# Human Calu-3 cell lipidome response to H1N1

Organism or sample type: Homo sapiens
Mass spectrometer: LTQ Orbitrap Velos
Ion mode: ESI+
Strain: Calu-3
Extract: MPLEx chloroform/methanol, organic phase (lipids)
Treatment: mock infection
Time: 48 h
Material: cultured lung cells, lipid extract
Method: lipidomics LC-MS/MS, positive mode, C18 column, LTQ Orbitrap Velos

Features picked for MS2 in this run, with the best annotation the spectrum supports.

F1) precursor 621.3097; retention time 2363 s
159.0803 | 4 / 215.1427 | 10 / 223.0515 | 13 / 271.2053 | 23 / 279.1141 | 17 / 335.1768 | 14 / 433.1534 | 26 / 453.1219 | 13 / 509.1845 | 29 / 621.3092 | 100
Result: Ion C33H51O7P2+, likely [M+H]+ of C33H50O7P2; structure open. Class: Benzene and substituted derivatives. Estimated probability 0.96.
Annotated peaks: 159.0803: C11H11O+; 215.1427: C15H19O+; 223.0515: C11H12O3P+; 271.2053: C19H27O+; 279.1141: C15H20O3P+; 335.1768: C19H28O3P+; 433.1534: C19H31O7P2+; 453.1219: C21H27O7P2+; 509.1845: C25H35O7P2+; 621.3092: precursor
Possible structures for C33H50O7P2 [M+H]+ (probability): 0.30 CC(C)(C)c1ccc(OP2OCC3(CO2)COP(=O)(Oc2ccc(C(C)(C)C)cc2C(C)(C)C)OC3)c(C(C)(C)C)c1; 0.04 CC(C)(C)c1ccc(OP2(=O)OCC3(CO2)COP(=O)(c2ccc(C(C)(C)C)cc2C(C)(C)C)OC3)c(C(C)(C)C)c1 (in silico); 0.66 something else

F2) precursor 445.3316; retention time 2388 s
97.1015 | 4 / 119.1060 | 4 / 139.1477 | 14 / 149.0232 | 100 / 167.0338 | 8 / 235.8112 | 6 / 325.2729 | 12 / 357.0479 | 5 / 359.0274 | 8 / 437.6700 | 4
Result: Composition C28H45O4+; not identified further. Estimated probability 0.90.
Annotated peaks: 97.1015: C7H13+; 119.1060: C6H15O2+; 139.1477: C10H19+; 149.0232: C8H5O3+; 167.0338: C8H7O4+; 325.2729: C20H37O3+
Possible structures for C28H44O4 [M+H]+ (probability): 0.12 CCCCCCC=CCCOC(=O)c1ccccc1C(=O)OCCCCCCCCCC (in silico); 0.04 CC1CCC(C(C)C)C(OC(=O)C2=CCC(C(=O)OC3CC(C)CCC3C(C)C)=CC2)C1; 0.84 something else

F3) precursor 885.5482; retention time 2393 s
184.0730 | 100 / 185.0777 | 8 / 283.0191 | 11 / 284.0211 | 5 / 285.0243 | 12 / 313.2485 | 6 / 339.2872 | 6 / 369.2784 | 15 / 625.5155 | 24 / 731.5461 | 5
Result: Unassigned.

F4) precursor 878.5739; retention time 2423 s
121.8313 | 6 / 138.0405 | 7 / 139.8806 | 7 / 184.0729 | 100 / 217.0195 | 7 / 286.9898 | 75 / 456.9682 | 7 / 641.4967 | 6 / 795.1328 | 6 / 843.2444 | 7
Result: Level 3: PC 44:12 | C52H80NO8P | [M+H]+. Only the total of carbons and double bonds is known.
Annotated peaks: 138.0405: C3H8NO5+; 184.0729: C5H15NO4P+

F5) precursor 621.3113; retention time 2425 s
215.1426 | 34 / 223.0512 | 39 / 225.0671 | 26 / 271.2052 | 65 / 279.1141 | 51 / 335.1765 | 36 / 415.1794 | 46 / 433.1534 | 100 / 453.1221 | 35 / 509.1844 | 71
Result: Ion C33H51O7P2+, likely [M+H]+ of C33H50O7P2; structure open. Class: Benzene and substituted derivatives. Estimated probability 0.94.
Annotated peaks: 215.1426: C15H19O+; 223.0512: C11H12O3P+; 225.0671: C11H14O3P+; 271.2052: C19H27O+; 279.1141: C15H20O3P+; 335.1765: C19H28O3P+; 415.1794: C20H33O5P2+; 433.1534: C19H31O7P2+; 453.1221: C21H27O7P2+; 509.1844: C25H35O7P2+
Possible structures for C33H50O7P2 [M+H]+ (probability): 0.30 CC(C)(C)c1ccc(OP2OCC3(CO2)COP(=O)(Oc2ccc(C(C)(C)C)cc2C(C)(C)C)OC3)c(C(C)(C)C)c1; 0.04 CC(C)(C)c1ccc(OP2(=O)OCC3(CO2)COP(=O)(c2ccc(C(C)(C)C)cc2C(C)(C)C)OC3)c(C(C)(C)C)c1 (in silico); 0.66 something else

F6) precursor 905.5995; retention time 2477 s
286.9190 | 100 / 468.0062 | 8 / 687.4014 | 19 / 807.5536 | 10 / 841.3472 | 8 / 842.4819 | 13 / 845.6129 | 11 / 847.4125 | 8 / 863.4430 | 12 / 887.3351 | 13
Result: No confident match or formula.

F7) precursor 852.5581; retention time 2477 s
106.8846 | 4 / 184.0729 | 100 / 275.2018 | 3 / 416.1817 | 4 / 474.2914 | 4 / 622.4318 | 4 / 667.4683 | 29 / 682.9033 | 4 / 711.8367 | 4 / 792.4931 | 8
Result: PC 42:11, C50H78NO8P, [M+H]+; phosphatidylcholine by its class-specific fragments.
Annotated peaks: 184.0729: C5H15NO4P+; 416.1817: C19H31NO7P+; 667.4683: C38H68O7P+; 792.4931: C47H71NO7P+

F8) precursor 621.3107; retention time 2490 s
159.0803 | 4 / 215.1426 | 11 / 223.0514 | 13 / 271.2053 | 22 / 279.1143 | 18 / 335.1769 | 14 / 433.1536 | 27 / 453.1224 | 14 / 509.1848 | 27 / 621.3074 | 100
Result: Ion C33H51O7P2+, likely [M+H]+ of C33H50O7P2; structure open. Class: Benzene and substituted derivatives. Estimated probability 0.96.
Annotated peaks: 159.0803: C11H11O+; 215.1426: C15H19O+; 223.0514: C11H12O3P+; 271.2053: C19H27O+; 279.1143: C15H20O3P+; 335.1769: C19H28O3P+; 433.1536: C19H31O7P2+; 453.1224: C21H27O7P2+; 509.1848: C25H35O7P2+; 621.3074: precursor
Possible structures for C33H50O7P2 [M+H]+ (probability): 0.30 CC(C)(C)c1ccc(OP2OCC3(CO2)COP(=O)(Oc2ccc(C(C)(C)C)cc2C(C)(C)C)OC3)c(C(C)(C)C)c1; 0.04 CC(C)(C)c1ccc(OP2(=O)OCC3(CO2)COP(=O)(c2ccc(C(C)(C)C)cc2C(C)(C)C)OC3)c(C(C)(C)C)c1 (in silico); 0.66 something else

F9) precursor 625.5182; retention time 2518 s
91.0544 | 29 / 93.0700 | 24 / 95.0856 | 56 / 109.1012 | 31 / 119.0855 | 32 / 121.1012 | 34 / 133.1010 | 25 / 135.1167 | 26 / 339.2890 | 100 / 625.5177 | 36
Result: Ion C41H69O4+, likely [M+H-H2O]+ of C41H70O5; structure open. Class: Glycerolipids. Estimated probability 0.98.
Annotated peaks: 91.0544: C7H7+; 93.0700: C7H9+; 95.0856: C7H11+; 109.1012: C8H13+; 119.0855: C9H11+; 121.1012: C9H13+; 133.1010: C10H13+; 135.1167: C10H15+; 339.2890: C21H39O3+; 625.5177: precursor

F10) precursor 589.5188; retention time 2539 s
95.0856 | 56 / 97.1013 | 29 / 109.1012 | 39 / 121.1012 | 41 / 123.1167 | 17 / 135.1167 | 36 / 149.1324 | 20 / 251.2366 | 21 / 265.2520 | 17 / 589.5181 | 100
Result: Composition C38H69O4+; not identified further. Class: Glycerolipids. Estimated probability 0.99.
Annotated peaks: 95.0856: C7H11+; 97.1013: C7H13+; 109.1012: C8H13+; 121.1012: C9H13+; 123.1167: C9H15+; 135.1167: C10H15+; 149.1324: C11H17+; 251.2366: C17H31O+; 265.2520: C18H33O+; 589.5181: precursor

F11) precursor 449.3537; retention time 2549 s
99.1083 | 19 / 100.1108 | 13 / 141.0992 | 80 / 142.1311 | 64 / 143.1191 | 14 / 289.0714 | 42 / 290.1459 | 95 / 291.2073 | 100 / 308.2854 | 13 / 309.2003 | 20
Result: Unknown.

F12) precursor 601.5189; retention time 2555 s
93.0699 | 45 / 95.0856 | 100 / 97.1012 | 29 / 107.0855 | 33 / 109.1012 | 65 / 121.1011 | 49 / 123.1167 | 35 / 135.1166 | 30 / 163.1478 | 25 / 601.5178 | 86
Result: Ion C39H69O4+, likely [M+H-H2O]+ of C39H70O5; structure open. Class: Glycerolipids. Estimated probability 0.95.
Annotated peaks: 93.0699: C7H9+; 95.0856: C7H11+; 97.1012: C7H13+; 107.0855: C8H11+; 109.1012: C8H13+; 121.1011: C9H13+; 123.1167: C9H15+; 135.1166: C10H15+; 163.1478: C12H19+; 601.5178: precursor

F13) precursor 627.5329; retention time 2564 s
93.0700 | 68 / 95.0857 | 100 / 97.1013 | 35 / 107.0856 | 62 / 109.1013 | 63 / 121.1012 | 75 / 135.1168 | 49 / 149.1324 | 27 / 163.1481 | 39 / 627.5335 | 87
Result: Ion C41H71O4+, likely [M+H-H2O]+ of C41H72O5; structure open. Class: Glycerolipids. Estimated probability 0.99.
Annotated peaks: 93.0700: C7H9+; 95.0857: C7H11+; 97.1013: C7H13+; 107.0856: C8H11+; 109.1013: C8H13+; 121.1012: C9H13+; 135.1168: C10H15+; 149.1324: C11H17+; 163.1481: C12H19+; 627.5335: precursor

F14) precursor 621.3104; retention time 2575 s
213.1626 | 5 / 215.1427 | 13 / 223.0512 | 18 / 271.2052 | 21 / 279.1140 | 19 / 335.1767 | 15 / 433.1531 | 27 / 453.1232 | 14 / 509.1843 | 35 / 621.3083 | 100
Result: Ion C33H51O7P2+, likely [M+H]+ of C33H50O7P2; structure open. Class: Benzene and substituted derivatives. Estimated probability 0.96.
Annotated peaks: 215.1427: C15H19O+; 223.0512: C11H12O3P+; 271.2052: C19H27O+; 279.1140: C15H20O3P+; 335.1767: C19H28O3P+; 433.1531: C19H31O7P2+; 453.1232: C21H27O7P2+; 509.1843: C25H35O7P2+; 621.3083: precursor
Possible structures for C33H50O7P2 [M+H]+ (probability): 0.30 CC(C)(C)c1ccc(OP2OCC3(CO2)COP(=O)(Oc2ccc(C(C)(C)C)cc2C(C)(C)C)OC3)c(C(C)(C)C)c1; 0.04 CC(C)(C)c1ccc(OP2(=O)OCC3(CO2)COP(=O)(c2ccc(C(C)(C)C)cc2C(C)(C)C)OC3)c(C(C)(C)C)c1 (in silico); 0.66 something else

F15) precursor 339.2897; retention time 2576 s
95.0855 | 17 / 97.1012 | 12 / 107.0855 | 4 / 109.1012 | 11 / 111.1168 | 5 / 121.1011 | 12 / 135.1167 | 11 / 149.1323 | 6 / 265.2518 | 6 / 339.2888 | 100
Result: [M+H-H2O]+ of MG 18:1, C21H40O4; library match, given at the level the spectrum supports. Double-bond position and branching are not determined. Compound class: monoacylglycerol.
Annotated peaks: 95.0855: C7H11+; 97.1012: C7H13+; 107.0855: C8H11+; 109.1012: C8H13+; 111.1168: C8H15+; 121.1011: C9H13+; 135.1167: C10H15+; 149.1323: C11H17+; 265.2518: C18H33O+; 339.2888: precursor

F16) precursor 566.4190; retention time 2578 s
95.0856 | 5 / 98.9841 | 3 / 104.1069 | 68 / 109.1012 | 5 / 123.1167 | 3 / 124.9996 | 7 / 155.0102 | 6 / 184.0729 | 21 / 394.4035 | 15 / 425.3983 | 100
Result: Composition C29H61NO7P+; not identified further. Class: Glycerophospholipids. Estimated probability 1.00.
Annotated peaks: 95.0856: C7H11+; 104.1069: C5H14NO+; 109.1012: C8H13+; 124.9996: C2H6O4P+; 155.0102: C3H8O5P+; 184.0729: C5H15NO4P+; 394.4035: C26H52NO+; 425.3983: C27H53O3+

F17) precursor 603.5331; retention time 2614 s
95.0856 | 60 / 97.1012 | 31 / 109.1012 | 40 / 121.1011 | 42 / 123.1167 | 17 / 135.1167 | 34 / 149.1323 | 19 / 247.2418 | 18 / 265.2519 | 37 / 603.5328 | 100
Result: Ion C39H71O4+, likely [M+H-H2O]+ of C39H72O5; structure open. Class: Glycerolipids. Estimated probability 0.96.
Annotated peaks: 95.0856: C7H11+; 97.1012: C7H13+; 109.1012: C8H13+; 121.1011: C9H13+; 123.1167: C9H15+; 135.1167: C10H15+; 149.1323: C11H17+; 247.2418: C18H31+; 265.2519: C18H33O+; 603.5328: precursor

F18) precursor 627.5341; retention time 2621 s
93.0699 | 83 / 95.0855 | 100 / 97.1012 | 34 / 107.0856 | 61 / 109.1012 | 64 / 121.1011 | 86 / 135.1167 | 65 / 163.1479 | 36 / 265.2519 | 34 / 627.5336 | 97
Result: Ion C41H71O4+, likely [M+H-H2O]+ of C41H72O5; structure open. Class: Glycerolipids. Estimated probability 0.99.
Annotated peaks: 93.0699: C7H9+; 95.0855: C7H11+; 97.1012: C7H13+; 107.0856: C8H11+; 109.1012: C8H13+; 121.1011: C9H13+; 135.1167: C10H15+; 163.1479: C12H19+; 265.2519: C18H33O+; 627.5336: precursor

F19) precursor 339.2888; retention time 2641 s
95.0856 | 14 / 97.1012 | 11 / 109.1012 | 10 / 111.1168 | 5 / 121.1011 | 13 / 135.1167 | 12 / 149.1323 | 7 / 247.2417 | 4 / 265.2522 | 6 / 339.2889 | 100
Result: Composition C21H39O3+; not identified further. Estimated probability 1.00.
Annotated peaks: 95.0856: C7H11+; 97.1012: C7H13+; 109.1012: C8H13+; 111.1168: C8H15+; 121.1011: C9H13+; 135.1167: C10H15+; 149.1323: C11H17+; 247.2417: C18H31+; 265.2522: C18H33O+; 339.2889: precursor

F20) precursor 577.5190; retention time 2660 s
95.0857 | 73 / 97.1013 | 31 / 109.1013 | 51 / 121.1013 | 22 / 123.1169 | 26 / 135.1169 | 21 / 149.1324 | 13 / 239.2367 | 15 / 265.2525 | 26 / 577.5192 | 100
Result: Composition C37H69O4+; not identified further. Class: Glycerolipids. Estimated probability 1.00.
Annotated peaks: 95.0857: C7H11+; 97.1013: C7H13+; 109.1013: C8H13+; 121.1013: C9H13+; 123.1169: C9H15+; 135.1169: C10H15+; 149.1324: C11H17+; 239.2367: C16H31O+; 265.2525: C18H33O+; 577.5192: precursor
